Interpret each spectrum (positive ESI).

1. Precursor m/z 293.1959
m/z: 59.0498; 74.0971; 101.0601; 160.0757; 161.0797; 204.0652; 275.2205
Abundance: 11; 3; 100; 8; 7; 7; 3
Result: The ion is C14H29O6+. Eluted at 321 s.
Peak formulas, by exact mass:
59.0498 C3H7O+
101.0601 C5H9O2+ loss of C9H20O4

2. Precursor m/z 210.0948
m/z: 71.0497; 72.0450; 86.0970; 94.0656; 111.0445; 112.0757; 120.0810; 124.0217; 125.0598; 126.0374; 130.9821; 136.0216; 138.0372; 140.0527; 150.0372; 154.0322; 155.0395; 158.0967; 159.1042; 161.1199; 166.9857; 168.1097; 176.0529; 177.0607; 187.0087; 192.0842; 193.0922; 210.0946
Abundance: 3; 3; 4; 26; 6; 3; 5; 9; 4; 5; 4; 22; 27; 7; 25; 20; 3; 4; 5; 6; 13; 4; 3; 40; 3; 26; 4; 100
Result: Best ion formula, uncertain: C11H16NOS+. Eluted at 322 s.
Peak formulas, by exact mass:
71.0497 C4H7O+ loss of C7H9NS
72.0450 C3H6NO+ loss of C8H10S
86.0970 C5H12N+ loss of C6H4OS
94.0656 C6H8N+ loss of C5H8OS
112.0757 C6H10NO+ loss of C5H6S
120.0810 C8H10N+ loss of C3H6OS
124.0217 C6H6NS+ loss of C5H10O
126.0374 C6H8NS+ loss of C5H8O
136.0216 C7H6NS+ loss of C4H10O
138.0372 C7H8NS+ loss of C4H8O
140.0527 C7H10NS+ loss of C4H6O
150.0372 C8H8NS+ loss of C3H8O
154.0322 C7H8NOS+ loss of C4H8
158.0967 C11H12N+ loss of H4OS
159.1042 C11H13N+•
161.1199 C11H15N+•
176.0529 C10H10NS+ loss of CH6O
177.0607 C10H11NS+•
192.0842 C11H14NS+ loss of H2O
193.0922 C11H15NS+•
210.0946 C11H16NOS+ precursor

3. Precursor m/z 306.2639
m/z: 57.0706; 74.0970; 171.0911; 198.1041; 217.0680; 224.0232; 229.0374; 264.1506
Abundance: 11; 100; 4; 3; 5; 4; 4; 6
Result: The ion is C16H36NO4+. Eluted at 324 s.
Peak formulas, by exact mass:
57.0706 C4H9+
74.0970 C4H12N+

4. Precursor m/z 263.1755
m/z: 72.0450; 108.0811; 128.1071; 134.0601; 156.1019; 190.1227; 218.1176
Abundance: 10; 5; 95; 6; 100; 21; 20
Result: The ion is C15H23N2O2+. Class: Benzene and substituted derivatives. Eluted at 323 s.
Peak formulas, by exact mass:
72.0450 C3H6NO+ loss of C12H17NO
108.0811 C7H10N+ loss of C8H13NO2
128.1071 C7H14NO+ loss of C8H9NO
134.0601 C8H8NO+ loss of C7H15NO
156.1019 C8H14NO2+ loss of C7H9N
190.1227 C12H16NO+ loss of C3H7NO
218.1176 C13H16NO2+ loss of C2H7N

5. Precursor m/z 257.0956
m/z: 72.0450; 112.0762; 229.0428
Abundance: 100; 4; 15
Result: Best ion formula, uncertain: C11H17N2O3S+. Eluted at 320 s.
Peak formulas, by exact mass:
72.0450 C3H6NO+ loss of C8H11NO2S

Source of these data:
MS platform: Q Exactive HF
Preparation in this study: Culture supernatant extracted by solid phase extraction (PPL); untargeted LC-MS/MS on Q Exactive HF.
Study design: Exo-metabolomics of culture supernatant from iron oxidizing bacteria, compared with medium blanks. Supernatants were solid phase extracted and analysed by untargeted LC-MS/MS.
Sample: material: culture supernatant; extract: solid phase extraction (PPL)
Study: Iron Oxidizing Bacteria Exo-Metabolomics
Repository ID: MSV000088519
